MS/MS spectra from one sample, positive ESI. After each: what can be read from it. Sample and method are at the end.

{"id": "S1", "parent_mz": 343.0740, "charge_state": "1+", "mz": [55.018,81.070,93.070,95.086,107.085,154.065,182.060,198.037,226.032,244.043,271.052,272.037,325.064,343.074], "intensity": [17,18,14,18,14,18,36,37,51,100,21,45,25,72], "ann": ["C3H3O+","C6H9+","C7H9+","","","C11H8N+","C12H8NO+","C12H8NS+","C13H8NOS+","C13H10NO2S+ (C4H5NO2 lost)","C14H11N2O2S+ (C3H4O2 lost)","C14H10NO3S+ (C3H5NO lost)","C17H13N2O3S+ (H2O lost)","precursor"]}
-> C17H15N2O4S+; most likely C17H14N2O4S as [M+H]+. No structure assigned. Retention time: 5.3 min.

{"id": "S2", "parent_mz": 512.2670, "charge_state": "1+", "mz": [67.054,93.070,95.085,105.070,107.085,119.086,126.022,145.101,369.241,387.252,448.250,476.245,494.256,512.266], "intensity": [14,16,18,25,15,14,100,14,15,41,17,25,23,16], "ann": ["C5H7+","C7H9+","C7H11+","C8H9+","C8H11+","C9H11+","C2H8NO3S+","C11H13+","C24H33O3+","","","","","precursor"]}
-> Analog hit: (((3a,4b,7a)-3,4,7-trihydroxy-24-oxocholan-24-yl)amino)ethanesulfonic acid | CC(CCC(=O)NCCS(=O)(=O)O)C1CCC2C3C(O)CC4C(O)C(O)CCC4(C)C3CCC12C | [M+H-2H2O]+ | delta +31.9898 | +O2. (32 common, 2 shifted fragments) That gives C26H42NO7S+. The formula is firmer than the structure. Retention time: 5.1 min.

{"id": "S3", "parent_mz": 205.0701, "charge_state": "1+", "mz": [61.028,69.033,85.028,91.067,97.028,99.044,109.028,127.039,145.049], "intensity": [15,23,100,5,12,5,20,29,7], "ann": ["C2H5O2+","C4H5O+","C4H5O2+","","C5H5O2+","C5H7O2+","C6H5O2+ (C2H8O4 lost)","C6H7O3+ (C2H6O3 lost)","C6H9O4+ (C2H4O2 lost)"]}
-> The ion is C8H13O6+. Retention time: 5.9 min.

{"id": "S4", "parent_mz": 503.2495, "charge_state": "1+", "mz": [60.056,70.065,72.081,84.081,86.096,97.076,114.102,131.129,137.059,253.085,285.111,327.121,345.133,503.248], "intensity": [7,11,53,8,21,6,32,11,34,8,12,22,7,100], "ann": ["","C4H8N+","C4H10N+","C5H10N+","C5H12N+","C5H9N2+","C5H12N3+","C5H15N4+","C8H9O2+","C14H11N3O2+•","C17H17O4+","C19H19O5+","C19H21O6+","precursor"]}
-> C25H35N4O7+; most likely C25H34N4O7 as [M+H]+. No structure assigned. Retention time: 4.2 min.

{"id": "S5", "parent_mz": 288.1917, "charge_state": "1+", "mz": [55.054,70.065,72.081,84.081,86.096,112.076,129.102,162.055,185.165,189.123,213.159,242.012,288.193], "intensity": [8,6,100,8,83,14,5,5,38,15,22,4,8], "ann": ["C4H7+","C4H8N+","C4H10N+","C5H10N+","C5H12N+","C6H10NO+","C6H13N2O+","","C10H21N2O+","C8H17N2O3+ (C5H9NO lost)","","","precursor"]}
-> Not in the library, but it fragments like ValylIsoleucine (CCC(C)C(NC(=O)C(N)C(C)C)C(=O)O) offset by +57.0215 = +C2H3NO. 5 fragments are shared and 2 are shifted. Likely C13H25N3O4, observed as [M+H]+. The scaffold is a hypothesis. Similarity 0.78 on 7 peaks. Retention time: 3.0 min.

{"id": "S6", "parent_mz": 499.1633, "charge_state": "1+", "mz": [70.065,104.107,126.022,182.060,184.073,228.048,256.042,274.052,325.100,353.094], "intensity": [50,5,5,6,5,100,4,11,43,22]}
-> No confident match or formula. Retention time: 4.8 min.

{"id": "S7", "parent_mz": 366.2383, "charge_state": "1+", "mz": [58.065,70.065,72.081,84.044,84.081,86.096,100.076,102.055,110.071,120.081,137.060,236.128,349.133,366.238], "intensity": [9,13,33,13,15,10,34,11,10,21,94,71,10,100], "ann": ["C3H8N+","C4H8N+","C4H10N+","C4H6NO+","C5H10N+","C5H12N+","C5H10NO+","C4H8NO2+","C5H8N3+","C8H10N+","C8H9O2+","C13H18NO3+","","precursor"]}
-> C19H32N3O4+; most likely C19H31N3O4 as [M+H]+. No structure assigned. Retention time: 3.4 min.
Chance of each structure for C19H31N3O4 [M+H]+: COc1cc(CCC(=O)NCCCNCCCCNC(C)=O)ccc1O (in silico) 7%; COc1cc(CCC(=O)NCCCCNCCCNC(C)=O)ccc1O (in silico) 6%; other 87%

{"id": "S8", "parent_mz": 410.2650, "charge_state": "1+", "mz": [70.065,81.070,114.066,116.071,154.123,182.118,213.124,295.201], "intensity": [100,6,8,11,29,51,18,9], "ann": ["C4H8N+","C6H9+","C4H8N3O+","C5H10NO2+","C9H16NO+","C10H16NO2+","C10H17N2O3+","C16H27N2O3+"]}
-> C21H36N3O5+; most likely C21H35N3O5 as [M+H]+. No structure assigned. Class: Polypeptides. Retention time: 5.3 min.

{"id": "S9", "parent_mz": 285.1230, "charge_state": "1+", "mz": [55.018,70.065,84.081,114.055,115.054,130.065,142.065,144.081,150.055,170.060,172.076,239.149,257.129,285.123], "intensity": [11,100,7,78,7,41,6,40,5,65,13,6,8,65], "ann": ["C3H3O+","C4H8N+","C5H10N+","C5H8NO2+","C9H7+","C9H8N+","C10H8N+","C10H10N+","C8H8NO2+","C11H8NO+","C11H10NO+","","","precursor"]}
-> The ion is C16H17N2O3+. Class: Carboxylic acids and derivatives. Retention time: 3.8 min.

{"id": "S10", "parent_mz": 570.2543, "charge_state": "1+", "mz": [70.065,72.081,84.081,86.096,110.071,120.080,129.070,131.086,159.080,187.075,204.077,219.101,249.112,267.122], "intensity": [13,7,7,15,4,6,8,5,7,6,4,5,100,7], "ann": ["","","","","","","C10H9+","C10H11+","C11H11O+","C12H11O2+","","C13H15O3+","C14H17O4+","C14H19O5+"]}
-> The ion is C27H40NO12+. Retention time: 4.2 min.

{"id": "S11", "parent_mz": 508.2757, "charge_state": "1+", "mz": [70.065,72.081,83.060,84.044,86.096,101.071,120.081,140.070,166.086,184.108,212.103,230.113,279.169,490.266], "intensity": [14,12,17,18,100,10,23,26,16,11,14,19,10,16], "ann": ["C4H8N+","C4H10N+","C4H7N2+","C4H6NO+","C5H12N+","C4H9N2O+","C8H10N+","C7H10NO2+","C9H12NO2+","C8H14N3O2+","C9H14N3O3+","C9H16N3O4+","C15H23N2O3+","C24H36N5O6+ (H2O lost)"]}
-> C24H38N5O7+; most likely C24H37N5O7 as [M+H]+. No structure assigned. Class: Polypeptides. Retention time: 4.2 min.
Chance of each structure for C24H37N5O7 [M+H]+: CC(C)CC(NC(=O)C(NC(=O)C(N)CCC(N)=O)C(C)O)C(=O)NC(Cc1ccccc1)C(=O)O (in silico) 18%; other 82%

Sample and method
Organism: Mus musculus
MS platform: Q Exactive
Preparation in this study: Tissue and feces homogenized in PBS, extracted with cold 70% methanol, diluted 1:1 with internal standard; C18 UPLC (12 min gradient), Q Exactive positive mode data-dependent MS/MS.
Material: feces
Extract: 70% methanol
Genotype: heterozygous Baat knockout
Project: BAAT knockout mouse metabolome
Keywords: Mouse, bile acid, BAAT
Repository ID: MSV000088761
